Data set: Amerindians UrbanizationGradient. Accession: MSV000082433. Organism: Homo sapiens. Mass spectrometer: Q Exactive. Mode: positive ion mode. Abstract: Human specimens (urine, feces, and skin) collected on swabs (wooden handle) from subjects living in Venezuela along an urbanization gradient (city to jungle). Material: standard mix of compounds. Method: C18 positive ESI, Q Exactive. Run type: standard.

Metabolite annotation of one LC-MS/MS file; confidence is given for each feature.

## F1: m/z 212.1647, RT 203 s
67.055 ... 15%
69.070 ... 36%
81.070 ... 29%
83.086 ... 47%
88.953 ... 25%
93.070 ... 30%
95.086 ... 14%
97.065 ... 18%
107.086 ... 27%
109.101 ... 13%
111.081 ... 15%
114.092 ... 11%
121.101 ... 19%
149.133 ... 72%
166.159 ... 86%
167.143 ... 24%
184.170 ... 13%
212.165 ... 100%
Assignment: The ion is C12H22NO2+.
Assigned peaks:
  67.055: C5H7+
  69.070: C5H9+
  81.070: C6H9+
  83.086: C6H11+
  93.070: C7H9+
  95.086: C7H11+
  97.065: C6H9O+
  107.086: C8H11+
  109.101: C8H13+
  111.081: C7H11O+
  114.092: C6H12NO+ (loss of C6H10O)
  121.101: C9H13+ (loss of C3H9NO2)
  149.133: C11H17+ (loss of CH5NO2)
  166.159: C11H20N+ (loss of CH2O2)
  167.143: C11H19O+ (loss of CH3NO)
  184.170: C11H22NO+ (loss of CO)
  212.165: C12H22NO2+ (precursor)

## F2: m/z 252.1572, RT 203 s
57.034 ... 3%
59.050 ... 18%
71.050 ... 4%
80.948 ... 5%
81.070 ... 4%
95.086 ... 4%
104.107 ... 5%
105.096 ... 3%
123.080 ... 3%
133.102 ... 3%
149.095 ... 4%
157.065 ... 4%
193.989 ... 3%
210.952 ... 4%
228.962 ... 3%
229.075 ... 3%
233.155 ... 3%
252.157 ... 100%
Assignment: Ion C12H23NNaO3+, likely [M+Na]+ of C12H23NO3; structure open. This ion alone may not settle the call.
Assigned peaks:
  57.034: C3H5O+
  59.050: C3H7O+
  71.050: C4H7O+
  81.070: C6H9+
  95.086: C7H11+
  104.107: C5H14NO+
  123.080: C8H11O+
  133.102: C10H13+
  149.095: C10H13O+
  252.157: C12H23NNaO3+ (precursor)

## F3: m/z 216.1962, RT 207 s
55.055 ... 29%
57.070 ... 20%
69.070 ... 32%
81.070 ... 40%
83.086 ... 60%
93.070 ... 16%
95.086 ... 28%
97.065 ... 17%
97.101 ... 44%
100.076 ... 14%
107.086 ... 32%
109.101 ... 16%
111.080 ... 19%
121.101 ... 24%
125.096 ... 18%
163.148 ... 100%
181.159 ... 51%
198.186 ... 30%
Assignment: The ion is C12H26NO2+.
Assigned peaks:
  55.055: C4H7+
  57.070: C4H9+
  69.070: C5H9+
  81.070: C6H9+
  83.086: C6H11+
  93.070: C7H9+
  95.086: C7H11+
  97.065: C6H9O+
  97.101: C7H13+
  100.076: C5H10NO+
  107.086: C8H11+
  109.101: C8H13+
  111.080: C7H11O+
  121.101: C9H13+ (loss of C3H13NO2)
  163.148: C12H19+ (loss of 2 H2O + NH3)
  181.159: C12H21O+ (loss of H2O + NH3)
  198.186: C12H24NO+ (loss of H2O)

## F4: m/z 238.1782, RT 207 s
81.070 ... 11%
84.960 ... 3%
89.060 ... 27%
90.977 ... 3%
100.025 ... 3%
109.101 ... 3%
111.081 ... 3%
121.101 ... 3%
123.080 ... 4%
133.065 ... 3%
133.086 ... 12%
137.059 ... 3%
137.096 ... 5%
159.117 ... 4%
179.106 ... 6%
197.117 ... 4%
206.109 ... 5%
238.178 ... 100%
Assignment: The ion is C12H25NNaO2+. This ion alone may not settle the call.
Assigned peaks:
  81.070: C6H9+
  109.101: C8H13+
  111.081: C7H11O+
  121.101: C9H13+
  123.080: C8H11O+
  137.096: C9H13O+
  238.178: C12H25NNaO2+ (precursor)

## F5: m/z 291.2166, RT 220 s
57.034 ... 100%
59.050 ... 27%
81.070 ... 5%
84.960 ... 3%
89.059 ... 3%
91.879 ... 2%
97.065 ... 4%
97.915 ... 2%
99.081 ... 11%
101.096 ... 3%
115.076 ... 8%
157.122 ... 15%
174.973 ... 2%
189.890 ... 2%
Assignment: The ion is C15H31O5+.
Assigned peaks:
  57.034: C3H5O+
  59.050: C3H7O+
  81.070: C6H9+
  97.065: C6H9O+
  99.081: C6H11O+
  115.076: C6H11O2+
  157.122: C9H17O2+

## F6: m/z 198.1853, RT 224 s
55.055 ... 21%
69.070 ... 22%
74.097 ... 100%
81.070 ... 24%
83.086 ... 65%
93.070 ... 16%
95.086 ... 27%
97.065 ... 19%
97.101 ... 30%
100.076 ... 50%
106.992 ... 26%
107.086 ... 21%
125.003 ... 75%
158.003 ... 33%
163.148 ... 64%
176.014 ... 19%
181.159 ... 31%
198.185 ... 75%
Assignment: The ion is C12H24NO+.
Assigned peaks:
  55.055: C4H7+
  69.070: C5H9+
  74.097: C4H12N+
  81.070: C6H9+
  83.086: C6H11+
  93.070: C7H9+
  95.086: C7H11+
  97.065: C6H9O+
  97.101: C7H13+
  100.076: C5H10NO+ (loss of C7H14)
  107.086: C8H11+ (loss of C4H13NO)
  163.148: C12H19+ (loss of H2O + NH3)
  181.159: C12H21O+ (loss of NH3)
  198.185: C12H24NO+ (precursor)

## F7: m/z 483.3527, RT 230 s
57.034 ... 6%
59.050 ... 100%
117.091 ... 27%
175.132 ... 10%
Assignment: Level 2: PPG (8) | C24H50O9 | [M+H]+ | CC(O)COC(C)COC(C)COC(C)COC(C)COC(C)COC(C)COC(C)CO.
Assigned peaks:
  57.034: C3H5O+
  59.050: C3H7O+
  117.091: C6H13O2+
  175.132: C9H19O3+

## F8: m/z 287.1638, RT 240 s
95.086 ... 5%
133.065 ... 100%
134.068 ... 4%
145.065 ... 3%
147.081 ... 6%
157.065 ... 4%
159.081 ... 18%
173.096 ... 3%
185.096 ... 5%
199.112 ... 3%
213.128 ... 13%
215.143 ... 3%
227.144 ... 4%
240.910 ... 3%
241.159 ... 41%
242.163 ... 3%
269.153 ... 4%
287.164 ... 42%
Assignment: The ion is C18H23O3+.
Assigned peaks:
  95.086: C7H11+
  133.065: C9H9O+
  147.081: C10H11O+
  159.081: C11H11O+
  185.096: C13H13O+
  213.128: C15H17O+ (loss of C3H6O2)
  241.159: C17H21O+ (loss of CH2O2)
  287.164: C18H23O3+ (precursor)

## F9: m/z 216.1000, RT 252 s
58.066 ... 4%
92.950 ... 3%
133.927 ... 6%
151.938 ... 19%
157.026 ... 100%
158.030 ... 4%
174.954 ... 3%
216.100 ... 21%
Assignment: The ion is C11H15NNaO2+. This ion alone may not settle the call.
Assigned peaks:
  157.026: C8H6NaO2+ (loss of C3H9N)
  216.100: C11H15NNaO2+ (precursor)

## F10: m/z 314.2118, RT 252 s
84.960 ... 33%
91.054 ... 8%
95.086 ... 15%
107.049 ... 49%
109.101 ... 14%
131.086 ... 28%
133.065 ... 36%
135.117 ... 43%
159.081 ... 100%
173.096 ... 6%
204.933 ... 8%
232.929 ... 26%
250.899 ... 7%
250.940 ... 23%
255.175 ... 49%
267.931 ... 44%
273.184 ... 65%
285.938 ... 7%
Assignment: The ion is C20H28NO2+.
Assigned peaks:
  91.054: C7H7+
  95.086: C7H11+
  107.049: C7H7O+
  109.101: C8H13+
  131.086: C10H11+
  133.065: C9H9O+
  135.117: C10H15+
  159.081: C11H11O+
  173.096: C12H13O+
  255.175: C18H23O+ (loss of C2H5NO)
  273.184: C18H25O2+ (loss of C2H3N)

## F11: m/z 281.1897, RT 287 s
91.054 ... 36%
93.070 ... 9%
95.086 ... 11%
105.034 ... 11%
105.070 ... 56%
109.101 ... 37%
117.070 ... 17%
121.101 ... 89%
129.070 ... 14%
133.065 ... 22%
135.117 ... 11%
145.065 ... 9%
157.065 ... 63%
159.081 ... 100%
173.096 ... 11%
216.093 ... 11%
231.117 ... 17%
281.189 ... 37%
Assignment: The ion is C20H25O+.
Candidates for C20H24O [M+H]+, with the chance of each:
  C=C=C1CCC2C3CCc4cc(O)ccc4C3CCC12C, p=0.11
  none of these, p=0.89
Assigned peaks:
  91.054: C7H7+
  93.070: C7H9+
  95.086: C7H11+
  105.034: C7H5O+
  105.070: C8H9+
  109.101: C8H13+
  117.070: C9H9+
  121.101: C9H13+
  129.070: C10H9+
  133.065: C9H9O+
  135.117: C10H15+
  145.065: C10H9O+
  157.065: C11H9O+
  159.081: C11H11O+
  173.096: C12H13O+
  281.189: C20H25O+ (precursor)

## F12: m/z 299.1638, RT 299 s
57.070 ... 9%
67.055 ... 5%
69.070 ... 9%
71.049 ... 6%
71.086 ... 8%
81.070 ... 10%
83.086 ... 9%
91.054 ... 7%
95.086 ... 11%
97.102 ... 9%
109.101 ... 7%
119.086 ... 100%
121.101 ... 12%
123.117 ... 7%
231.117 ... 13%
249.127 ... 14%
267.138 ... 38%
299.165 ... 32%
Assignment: The ion is best explained as C19H23O3+.
Assigned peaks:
  57.070: C4H9+
  67.055: C5H7+
  69.070: C5H9+
  71.049: C4H7O+
  71.086: C5H11+
  81.070: C6H9+
  83.086: C6H11+
  91.054: C7H7+
  95.086: C7H11+
  97.102: C7H13+
  109.101: C8H13+
  119.086: C9H11+
  121.101: C9H13+
  123.117: C9H15+
  231.117: C18H15+ (loss of CH8O3)
  249.127: C18H17O+ (loss of CH6O2)
  267.138: C18H19O2+ (loss of CH4O)
  299.165: C19H23O3+ (precursor)

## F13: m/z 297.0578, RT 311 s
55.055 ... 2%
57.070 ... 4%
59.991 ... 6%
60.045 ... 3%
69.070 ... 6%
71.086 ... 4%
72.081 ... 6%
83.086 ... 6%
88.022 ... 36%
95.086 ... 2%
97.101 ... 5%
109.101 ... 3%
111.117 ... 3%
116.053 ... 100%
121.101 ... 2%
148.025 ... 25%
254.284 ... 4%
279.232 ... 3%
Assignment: [M+H]+ of Disulfiram (C10H20N2S4); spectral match. CCN(CC)C(=S)SSC(=S)N(CC)CC

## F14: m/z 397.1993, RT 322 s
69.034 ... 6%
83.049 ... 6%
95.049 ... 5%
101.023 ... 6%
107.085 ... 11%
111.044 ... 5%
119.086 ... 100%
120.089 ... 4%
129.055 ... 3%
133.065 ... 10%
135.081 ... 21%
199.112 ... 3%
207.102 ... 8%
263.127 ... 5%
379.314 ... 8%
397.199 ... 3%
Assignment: The ion is C24H29O5+.
Candidates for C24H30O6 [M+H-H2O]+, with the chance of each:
  Dimethyldibenzylidene sorbitol, Cc1ccc(C2OC3COC(c4ccc(C)c(C)c4)OC3C(C(O)CO)O2)cc1C, p=0.21
  Cc1ccc(C)c(C2OC3COC(c4cc(C)ccc4C)OC3C(C(O)CO)O2)c1, p=0.07
  none of these, p=0.72
Assigned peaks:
  69.034: C4H5O+
  83.049: C5H7O+
  95.049: C6H7O+
  101.023: C4H5O3+
  107.085: C8H11+
  111.044: C6H7O2+
  119.086: C9H11+
  133.065: C9H9O+
  135.081: C9H11O+
  207.102: C12H15O3+
  263.127: C15H19O4+
  397.199: C24H29O5+ (precursor)

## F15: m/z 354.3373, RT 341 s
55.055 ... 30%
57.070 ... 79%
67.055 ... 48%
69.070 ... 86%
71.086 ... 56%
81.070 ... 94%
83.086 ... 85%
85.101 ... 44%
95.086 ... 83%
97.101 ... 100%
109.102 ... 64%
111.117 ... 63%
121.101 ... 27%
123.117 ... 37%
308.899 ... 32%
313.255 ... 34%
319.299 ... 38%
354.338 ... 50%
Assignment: The ion is C22H44NO2+.
Assigned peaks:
  55.055: C4H7+
  57.070: C4H9+
  67.055: C5H7+
  69.070: C5H9+
  71.086: C5H11+
  81.070: C6H9+
  83.086: C6H11+
  85.101: C6H13+
  95.086: C7H11+
  97.101: C7H13+
  109.102: C8H13+
  111.117: C8H15+
  121.101: C9H13+
  123.117: C9H15+
  319.299: C22H39O+ (loss of H2O + NH3)
  354.338: C22H44NO2+ (precursor)

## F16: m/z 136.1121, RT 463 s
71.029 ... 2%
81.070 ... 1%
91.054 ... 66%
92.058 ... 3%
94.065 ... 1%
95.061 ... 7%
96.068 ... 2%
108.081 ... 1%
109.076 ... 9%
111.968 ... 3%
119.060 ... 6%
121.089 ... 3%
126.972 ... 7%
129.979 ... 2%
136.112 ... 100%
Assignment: The ion is C9H14N+.
Assigned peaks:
  91.054: C7H7+ (loss of C2H7N)
  136.112: C9H14N+ (precursor)
